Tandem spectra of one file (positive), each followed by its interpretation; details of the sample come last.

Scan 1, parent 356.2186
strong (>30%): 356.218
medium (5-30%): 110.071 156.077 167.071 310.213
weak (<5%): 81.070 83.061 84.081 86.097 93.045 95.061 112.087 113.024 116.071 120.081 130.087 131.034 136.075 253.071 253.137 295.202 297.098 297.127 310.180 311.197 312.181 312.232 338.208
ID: C17H30N3O5+; most likely C17H29N3O5 as [M+H]+. No structure assigned. RT = 2.1 min.
Assigned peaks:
356.218 C17H30N3O5+ (precursor)
310.213 C16H28N3O3+ (loss of CH2O2)
167.071 C9H11O3+
156.077 C6H10N3O2+
130.087 C6H12NO2+
112.087 C5H10N3+
110.071 C5H8N3+
95.061 C5H7N2+
86.097 C5H12N+
84.081 C5H10N+

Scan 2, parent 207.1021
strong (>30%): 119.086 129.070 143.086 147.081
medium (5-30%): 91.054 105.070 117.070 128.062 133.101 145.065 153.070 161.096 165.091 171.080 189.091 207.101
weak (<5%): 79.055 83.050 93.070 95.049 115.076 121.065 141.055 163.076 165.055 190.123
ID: Ion formula C12H15O3+; adduct and structure open. RT = 2.1 min.
Assigned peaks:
207.101 C12H15O3+ (precursor)
189.091 C12H13O2+ (loss of H2O)
171.080 C12H11O+ (loss of 2 H2O)
165.091 C10H13O2+ (loss of C2H2O)
161.096 C11H13O+ (loss of CH2O2)
153.070 C12H9+ (loss of 3 H2O)
147.081 C10H11O+ (loss of C2H4O2)
145.065 C10H9O+ (loss of C2H6O2)
143.086 C11H11+ (loss of CH2O2 + H2O)
133.101 C10H13+ (loss of C2H2O3)
129.070 C10H9+ (loss of C2H6O3)
119.086 C9H11+ (loss of C3H4O3)
117.070 C9H9+ (loss of C3H6O3)
105.070 C8H9+
91.054 C7H7+

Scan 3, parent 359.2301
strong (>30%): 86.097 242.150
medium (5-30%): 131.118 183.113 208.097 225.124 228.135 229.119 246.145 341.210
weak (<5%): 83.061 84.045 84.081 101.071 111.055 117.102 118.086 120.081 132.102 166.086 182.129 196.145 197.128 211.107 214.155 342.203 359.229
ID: C16H31N4O5+; most likely C16H30N4O5 as [M+H]+. No structure assigned. Likely class: Carboxylic acids and derivatives. RT = 2.1 min.
Structure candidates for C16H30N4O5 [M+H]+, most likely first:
Ile-Gln-Val, CCC(C)C(N)C(=O)NC(CCC(N)=O)C(=O)NC(C(=O)O)C(C)C, p=0.19
Leu-Gln-Val, CC(C)CC(N)C(=O)NC(CCC(N)=O)C(=O)NC(C(=O)O)C(C)C, p=0.11
other, p=0.70
Assigned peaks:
359.229 C16H31N4O5+ (precursor)
246.145 C10H20N3O4+
242.150 C11H20N3O3+
229.119 C10H17N2O4+
228.135 C10H18N3O3+
225.124 C11H17N2O3+
183.113 C9H15N2O2+
131.118 C6H15N2O+
117.102 C5H13N2O+
86.097 C5H12N+

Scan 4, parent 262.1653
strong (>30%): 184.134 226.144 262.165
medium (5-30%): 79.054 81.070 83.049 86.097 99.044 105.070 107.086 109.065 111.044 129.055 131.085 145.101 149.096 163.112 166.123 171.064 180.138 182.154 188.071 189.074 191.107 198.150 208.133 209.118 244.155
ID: Ion formula C12H24NO5+; adduct and structure open. RT = 2.1 min.
Assigned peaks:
262.165 C12H24NO5+ (precursor)
244.155 C12H22NO4+ (loss of H2O)
226.144 C12H20NO3+ (loss of 2 H2O)
209.118 C12H17O3+ (loss of 2 H2O + NH3)
208.133 C12H18NO2+ (loss of 3 H2O)
198.150 C11H20NO2+ (loss of CH2O2 + H2O)
191.107 C12H15O2+ (loss of H9NO3)
184.134 C10H18NO2+ (loss of C2H6O3)
182.154 C11H20NO+ (loss of CH4O4)
180.138 C11H18NO+ (loss of CH6O4)
166.123 C10H16NO+ (loss of C2H8O4)
163.112 C11H15O+ (loss of CH9NO4)
149.096 C10H13O+
145.101 C11H13+
131.085 C10H11+
129.055 C6H9O3+
111.044 C6H7O2+
109.065 C7H9O+
107.086 C8H11+
105.070 C8H9+
99.044 C5H7O2+
86.097 C5H12N+
83.049 C5H7O+
81.070 C6H9+
79.054 C6H7+

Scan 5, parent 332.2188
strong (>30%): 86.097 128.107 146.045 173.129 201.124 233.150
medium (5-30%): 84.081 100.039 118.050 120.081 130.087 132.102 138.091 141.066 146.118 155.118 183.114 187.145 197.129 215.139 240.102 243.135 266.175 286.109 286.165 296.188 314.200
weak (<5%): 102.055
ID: C15H30N3O5+; most likely C15H29N3O5 as [M+H]+. No structure assigned. Likely class: Polypeptides. RT = 2.1 min.
Structure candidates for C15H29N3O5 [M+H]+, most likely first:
Val-Thr-Ile, CCC(C)C(NC(=O)C(NC(=O)C(N)C(C)C)C(C)O)C(=O)O, p=0.08
Val-Thr-Leu, CC(C)CC(NC(=O)C(NC(=O)C(N)C(C)C)C(C)O)C(=O)O, p=0.06
other, p=0.86
Assigned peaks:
286.165 C14H24NO5+ (loss of CH6N2)
243.135 C11H19N2O4+ (loss of C4H11NO)
233.150 C10H21N2O4+ (loss of C5H9NO)
215.139 C10H19N2O3+
201.124 C9H17N2O3+
197.129 C10H17N2O2+
187.145 C9H19N2O2+
183.114 C9H15N2O2+
173.129 C8H17N2O2+
155.118 C8H15N2O+
146.118 C7H16NO2+
146.045 C5H8NO4+
141.066 C6H9N2O2+
138.091 C8H12NO+
132.102 C6H14NO2+
130.087 C6H12NO2+
128.107 C7H14NO+
120.081 C8H10N+
118.050 C4H8NO3+
102.055 C4H8NO2+
100.039 C4H6NO2+
86.097 C5H12N+
84.081 C5H10N+

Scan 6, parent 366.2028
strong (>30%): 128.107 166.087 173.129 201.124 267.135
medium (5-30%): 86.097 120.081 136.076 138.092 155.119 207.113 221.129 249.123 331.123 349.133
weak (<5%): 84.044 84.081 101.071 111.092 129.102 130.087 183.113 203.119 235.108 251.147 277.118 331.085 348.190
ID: C18H28N3O5+; most likely C18H27N3O5 as [M+H]+. No structure assigned. Likely class: Polypeptides. RT = 2.1 min.
Structure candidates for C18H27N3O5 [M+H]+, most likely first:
Val-Thr-Phe, CC(C)C(N)C(=O)NC(C(=O)NC(Cc1ccccc1)C(=O)O)C(C)O, p=0.44
other, p=0.56
Assigned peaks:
267.135 C13H19N2O4+ (loss of C5H9NO)
249.123 C13H17N2O3+
235.108 C12H15N2O3+
221.129 C12H17N2O2+
207.113 C11H15N2O2+
201.124 C9H17N2O3+
173.129 C8H17N2O2+
166.087 C9H12NO2+
155.119 C8H15N2O+
138.092 C8H12NO+
136.076 C8H10NO+
128.107 C7H14NO+
120.081 C8H10N+
101.071 C4H9N2O+
86.097 C5H12N+
84.081 C5H10N+

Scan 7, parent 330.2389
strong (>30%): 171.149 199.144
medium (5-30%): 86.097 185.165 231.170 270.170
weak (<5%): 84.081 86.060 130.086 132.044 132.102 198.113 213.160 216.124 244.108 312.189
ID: C16H32N3O4+; most likely C16H31N3O4 as [M+H]+. No structure assigned. RT = 2.2 min.
Structure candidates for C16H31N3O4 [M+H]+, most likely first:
Val-Val-Ile, CCC(C)C(NC(=O)C(NC(=O)C(N)C(C)C)C(C)C)C(=O)O, p=0.25
Val-Val-Leu, CC(C)CC(NC(=O)C(NC(=O)C(N)C(C)C)C(C)C)C(=O)O, p=0.16
other, p=0.59
Assigned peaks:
270.170 C14H24NO4+ (loss of C2H8N2)
231.170 C11H23N2O3+ (loss of C5H9NO)
199.144 C10H19N2O2+
185.165 C10H21N2O+
171.149 C9H19N2O+
86.097 C5H12N+

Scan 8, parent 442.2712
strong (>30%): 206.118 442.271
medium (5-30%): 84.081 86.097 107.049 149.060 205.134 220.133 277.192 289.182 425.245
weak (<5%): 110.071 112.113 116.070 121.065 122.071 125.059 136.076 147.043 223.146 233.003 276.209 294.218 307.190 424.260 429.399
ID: C25H36N3O4+; most likely C25H35N3O4 as [M+H]+. No structure assigned. Likely class: Phenols. RT = 2.2 min.
Structure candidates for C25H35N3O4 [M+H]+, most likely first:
NCCCCN(CCCNC(=O)CCc1ccc(O)cc1)C(=O)CCc1ccc(O)cc1 (in silico), p=0.16
O=C(CCc1ccc(O)cc1)NCCCCNCCCNC(=O)CCc1ccc(O)cc1 (in silico), p=0.06
other, p=0.78
Assigned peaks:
442.271 C25H36N3O4+ (precursor)
425.245 C25H33N2O4+ (loss of NH3)
294.218 C16H28N3O2+
277.192 C16H25N2O2+
220.133 C13H18NO2+
206.118 C12H16NO2+
205.134 C12H17N2O+
149.060 C9H9O2+
107.049 C7H7O+
86.097 C5H12N+
84.081 C5H10N+

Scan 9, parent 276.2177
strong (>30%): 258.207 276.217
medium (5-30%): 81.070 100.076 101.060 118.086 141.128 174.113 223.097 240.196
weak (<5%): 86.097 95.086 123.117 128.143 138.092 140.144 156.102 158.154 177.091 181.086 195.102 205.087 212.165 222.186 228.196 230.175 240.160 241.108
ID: C14H30NO4+; most likely C14H29NO4 as [M+H]+. No structure assigned. RT = 2.2 min.
Assigned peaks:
276.217 C14H30NO4+ (precursor)
258.207 C14H28NO3+ (loss of H2O)
240.196 C14H26NO2+ (loss of 2 H2O)
230.175 C12H24NO3+ (loss of C2H6O)
174.113 C8H16NO3+
158.154 C9H20NO+
141.128 C9H17O+
140.144 C9H18N+
138.092 C8H12NO+
123.117 C9H15+
118.086 C5H12NO2+
101.060 C5H9O2+
100.076 C5H10NO+
95.086 C7H11+
86.097 C5H12N+
81.070 C6H9+

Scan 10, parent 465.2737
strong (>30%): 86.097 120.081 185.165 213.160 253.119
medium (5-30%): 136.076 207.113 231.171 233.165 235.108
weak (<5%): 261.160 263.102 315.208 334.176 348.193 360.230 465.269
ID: C23H37N4O6+; most likely C23H36N4O6 as [M+H]+. No structure assigned. Likely class: Polypeptides. RT = 2.2 min.
Structure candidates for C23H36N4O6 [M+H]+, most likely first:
CC(C)CC(NC(=O)C(N)C(C)C)C(=O)NC(Cc1ccccc1)C(=O)NC(CO)C(=O)O (in silico), p=0.13
CCC(C)C(NC(=O)C(N)C(C)C)C(=O)NC(Cc1ccccc1)C(=O)NC(CO)C(=O)O (in silico), p=0.05
other, p=0.82
Assigned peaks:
465.269 C23H37N4O6+ (precursor)
253.119 C12H17N2O4+
235.108 C12H15N2O3+
233.165 C14H21N2O+
231.171 C11H23N2O3+
213.160 C11H21N2O2+
207.113 C11H15N2O2+
185.165 C10H21N2O+
136.076 C8H10NO+
120.081 C8H10N+
86.097 C5H12N+

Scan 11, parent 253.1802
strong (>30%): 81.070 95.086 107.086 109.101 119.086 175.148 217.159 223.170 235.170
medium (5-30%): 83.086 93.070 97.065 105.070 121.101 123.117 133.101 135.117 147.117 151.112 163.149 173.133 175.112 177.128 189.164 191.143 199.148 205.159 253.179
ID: C15H25O3+; most likely C15H24O3 as [M+H]+. No structure assigned. RT = 2.2 min.
Assigned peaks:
253.179 C15H25O3+ (precursor)
235.170 C15H23O2+ (loss of H2O)
223.170 C14H23O2+ (loss of CH2O)
217.159 C15H21O+ (loss of 2 H2O)
205.159 C14H21O+ (loss of CH4O2)
199.148 C15H19+ (loss of 3 H2O)
191.143 C13H19O+ (loss of C2H6O2)
189.164 C14H21+ (loss of CH2O2 + H2O)
177.128 C12H17O+ (loss of C3H8O2)
175.148 C13H19+ (loss of C2H6O3)
175.112 C12H15O+ (loss of C3H10O2)
173.133 C13H17+ (loss of C2H8O3)
163.149 C12H19+ (loss of C3H6O3)
151.112 C10H15O+
147.117 C11H15+
135.117 C10H15+
133.101 C10H13+
123.117 C9H15+
121.101 C9H13+
119.086 C9H11+
109.101 C8H13+
107.086 C8H11+
105.070 C8H9+
97.065 C6H9O+
95.086 C7H11+
93.070 C7H9+
83.086 C6H11+
81.070 C6H9+

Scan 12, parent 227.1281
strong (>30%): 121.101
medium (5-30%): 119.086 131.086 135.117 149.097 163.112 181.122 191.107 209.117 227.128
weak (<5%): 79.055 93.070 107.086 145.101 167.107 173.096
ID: Ion formula C12H19O4+; adduct and structure open. RT = 2.3 min.
Assigned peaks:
227.128 C12H19O4+ (precursor)
209.117 C12H17O3+ (loss of H2O)
191.107 C12H15O2+ (loss of 2 H2O)
181.122 C11H17O2+ (loss of CH2O2)
163.112 C11H15O+ (loss of CH2O2 + H2O)
149.097 C10H13O+ (loss of C2H6O3)
145.101 C11H13+ (loss of CH6O4)
135.117 C10H15+ (loss of C2H4O4)
131.086 C10H11+ (loss of C2H8O4)
121.101 C9H13+
119.086 C9H11+

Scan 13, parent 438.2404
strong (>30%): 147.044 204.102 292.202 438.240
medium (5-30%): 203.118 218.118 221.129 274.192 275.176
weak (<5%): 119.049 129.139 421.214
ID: Level 3: C25H31N3O4 | [M+H]+ | Dicoumaroyl Spermidine or isomer | O=C(C=Cc1ccc(O)cc1)NCCCCNCCCNC(=O)C=Cc1ccc(O)cc1. Class: Benzenoids > Benzene and substituted derivatives. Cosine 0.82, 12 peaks. RT = 2.3 min.
Assigned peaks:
438.240 C25H32N3O4+ (precursor)
292.202 C16H26N3O2+
275.176 C16H23N2O2+
274.192 C16H24N3O+
221.129 C12H17N2O2+
204.102 C12H14NO2+
203.118 C12H15N2O+
147.044 C9H7O2+
129.139 C7H17N2+
119.049 C8H7O+

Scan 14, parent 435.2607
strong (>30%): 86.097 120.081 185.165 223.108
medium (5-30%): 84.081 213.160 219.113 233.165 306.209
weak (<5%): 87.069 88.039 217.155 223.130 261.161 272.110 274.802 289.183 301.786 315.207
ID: C22H35N4O5+; most likely C22H34N4O5 as [M+H]+. No structure assigned. Likely class: Polypeptides. RT = 2.3 min.
Assigned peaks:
233.165 C14H21N2O+
223.108 C11H15N2O3+
219.113 C12H15N2O2+
217.155 C10H21N2O3+
213.160 C11H21N2O2+
185.165 C10H21N2O+
120.081 C8H10N+
86.097 C5H12N+
84.081 C5H10N+

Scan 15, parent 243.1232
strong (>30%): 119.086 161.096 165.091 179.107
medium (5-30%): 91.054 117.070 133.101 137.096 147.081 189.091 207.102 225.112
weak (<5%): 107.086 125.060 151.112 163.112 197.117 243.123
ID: Ion formula C12H19O5+; adduct and structure open. RT = 2.3 min.
Assigned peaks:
243.123 C12H19O5+ (precursor)
225.112 C12H17O4+ (loss of H2O)
207.102 C12H15O3+ (loss of 2 H2O)
189.091 C12H13O2+ (loss of 3 H2O)
179.107 C11H15O2+ (loss of CH2O2 + H2O)
165.091 C10H13O2+ (loss of C2H6O3)
161.096 C11H13O+ (loss of CH6O4)
147.081 C10H11O+ (loss of C2H8O4)
137.096 C9H13O+
133.101 C10H13+
125.060 C7H9O2+
119.086 C9H11+
117.070 C9H9+
91.054 C7H7+

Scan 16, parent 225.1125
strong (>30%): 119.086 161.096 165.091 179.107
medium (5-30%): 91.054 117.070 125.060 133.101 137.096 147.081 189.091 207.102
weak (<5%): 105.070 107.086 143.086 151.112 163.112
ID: Ion formula C12H17O4+; adduct and structure open. RT = 2.3 min.
Assigned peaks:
207.102 C12H15O3+ (loss of H2O)
189.091 C12H13O2+ (loss of 2 H2O)
179.107 C11H15O2+ (loss of CH2O2)
165.091 C10H13O2+ (loss of C2H4O2)
161.096 C11H13O+ (loss of CH2O2 + H2O)
147.081 C10H11O+ (loss of C2H6O3)
137.096 C9H13O+ (loss of C3H4O3)
133.101 C10H13+ (loss of C2H4O4)
125.060 C7H9O2+
119.086 C9H11+
117.070 C9H9+
91.054 C7H7+

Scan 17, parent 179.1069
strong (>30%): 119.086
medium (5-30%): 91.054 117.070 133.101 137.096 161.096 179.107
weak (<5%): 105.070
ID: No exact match. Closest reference: 3-hydroxy-4,6-nonadienoic acid, CCC=CC=CC(O)CC(=O)O ([M+H-H2O]+ 153.0910), shifted by +26.0157 (+C2H2). That gives C11H15O2+. Likely change: C2H2 more (two carbons and a double bond). Treat the relationship as a lead only. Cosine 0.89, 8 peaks. Possibly an in-source product of scan 15. RT = 2.3 min.
Assigned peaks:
179.107 C11H15O2+ (precursor)
161.096 C11H13O+ (loss of H2O)
137.096 C9H13O+ (loss of C2H2O)
133.101 C10H13+ (loss of CH2O2)
119.086 C9H11+ (loss of C2H4O2)
117.070 C9H9+ (loss of C2H6O2)
105.070 C8H9+ (loss of C3H6O2)
91.054 C7H7+ (loss of C4H8O2)

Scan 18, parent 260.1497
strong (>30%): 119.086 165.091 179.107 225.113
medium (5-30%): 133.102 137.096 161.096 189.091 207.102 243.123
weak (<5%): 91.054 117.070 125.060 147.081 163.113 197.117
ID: C12H22NO5+; most likely C12H18O5 as [M+NH4]+. No structure assigned. RT = 2.3 min.
Assigned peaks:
243.123 C12H19O5+ (loss of NH3)
225.113 C12H17O4+ (loss of H2O + NH3)
207.102 C12H15O3+ (loss of 2 H2O + NH3)
189.091 C12H13O2+ (loss of H9NO3)
179.107 C11H15O2+ (loss of CH7NO3)
165.091 C10H13O2+ (loss of C2H9NO3)
161.096 C11H13O+ (loss of CH9NO4)
147.081 C10H11O+
137.096 C9H13O+
133.102 C10H13+
119.086 C9H11+

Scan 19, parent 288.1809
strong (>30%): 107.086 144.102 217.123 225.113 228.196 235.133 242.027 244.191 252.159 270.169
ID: Ion formula C14H26NO5+; adduct and structure open. RT = 2.3 min.
Assigned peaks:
252.159 C14H22NO3+ (loss of 2 H2O)
244.191 C13H26NO3+ (loss of CO2)
235.133 C14H19O3+ (loss of 2 H2O + NH3)
225.113 C12H17O4+ (loss of C2H9NO)
217.123 C14H17O2+ (loss of H9NO3)
144.102 C7H14NO2+
107.086 C8H11+

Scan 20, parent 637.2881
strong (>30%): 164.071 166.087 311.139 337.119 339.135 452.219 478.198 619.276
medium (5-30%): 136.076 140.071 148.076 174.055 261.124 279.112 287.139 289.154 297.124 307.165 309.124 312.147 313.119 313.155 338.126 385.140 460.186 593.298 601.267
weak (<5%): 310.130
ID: C33H41N4O9+; most likely C33H40N4O9 as [M+H]+. No structure assigned. Likely class: Tetrapyrroles and derivatives. RT = 2.4 min.
Structure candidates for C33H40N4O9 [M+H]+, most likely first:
CC1=C(CCC(=O)O)C(=Cc2[nH]c(CC3NC(=O)C(C(O)CO)=C3C)c(C)c2CCC(=O)O)N=C1C=C1NC(=O)C(C)=C1CCO (in silico), p=0.06
Cc1c(C=O)[nH]c(Cc2[nH]c3c(c2C)C(=O)C(C(=O)O)C3c2[nH]c(CC3NC(=O)C(CO)C3C)c(C)c2CCC(=O)O)c1CCO (in silico), p=0.05
other, p=0.89
Assigned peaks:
619.276 C33H39N4O8+ (loss of H2O)
601.267 C33H37N4O7+ (loss of 2 H2O)
593.298 C32H41N4O7+ (loss of CO2)
478.198 C26H28N3O6+
452.219 C25H30N3O5+
385.140 C20H21N2O6+
339.135 C19H19N2O4+
338.126 C19H18N2O4+•
337.119 C19H17N2O4+
313.155 C18H21N2O3+
313.119 C17H17N2O4+
312.147 C18H20N2O3+•
311.139 C18H19N2O3+
310.130 C15H20NO6+
309.124 C18H17N2O3+
307.165 C16H23N2O4+
297.124 C17H17N2O3+
289.154 C16H21N2O3+
287.139 C16H19N2O3+
261.124 C14H17N2O3+
174.055 C10H8NO2+
166.087 C9H12NO2+
164.071 C9H10NO2+
148.076 C9H10NO+
140.071 C7H10NO2+
136.076 C8H10NO+

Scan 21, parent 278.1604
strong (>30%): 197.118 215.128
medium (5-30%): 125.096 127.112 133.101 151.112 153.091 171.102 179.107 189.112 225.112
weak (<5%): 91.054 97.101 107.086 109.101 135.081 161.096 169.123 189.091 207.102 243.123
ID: Ion formula C12H24NO6+; adduct and structure open. RT = 2.4 min.
Assigned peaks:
243.123 C12H19O5+ (loss of H2O + NH3)
225.112 C12H17O4+ (loss of 2 H2O + NH3)
215.128 C11H19O4+ (loss of CH5NO2)
197.118 C11H17O3+ (loss of CH7NO3)
189.112 C9H17O4+ (loss of C3H7NO2)
179.107 C11H15O2+ (loss of CH9NO4)
171.102 C9H15O3+
169.123 C10H17O2+
161.096 C11H13O+
153.091 C9H13O2+
151.112 C10H15O+
133.101 C10H13+
127.112 C8H15O+
125.096 C8H13O+
109.101 C8H13+
107.086 C8H11+
97.101 C7H13+

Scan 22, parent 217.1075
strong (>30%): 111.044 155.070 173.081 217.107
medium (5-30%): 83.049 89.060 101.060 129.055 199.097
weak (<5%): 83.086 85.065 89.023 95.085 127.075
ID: Ion formula C10H17O5+; adduct and structure open. RT = 2.5 min.
Assigned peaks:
217.107 C10H17O5+ (precursor)
199.097 C10H15O4+ (loss of H2O)
173.081 C8H13O4+ (loss of C2H4O)
155.070 C8H11O3+ (loss of C2H6O2)
129.055 C6H9O3+ (loss of C4H8O2)
127.075 C7H11O2+ (loss of C3H6O3)
111.044 C6H7O2+
101.060 C5H9O2+
89.060 C4H9O2+
83.049 C5H7O+

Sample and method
Sample origin: Mus musculus
Mass spectrometer: Q Exactive
Preparation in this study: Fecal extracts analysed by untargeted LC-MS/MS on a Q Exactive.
Medium: normal chow diet
Treatment: BSH inactive (BSH-)
Material: feces
Study: BSH diet mouse fecal QE
Tags: bile, bile salt hydrolase, diet, fecal
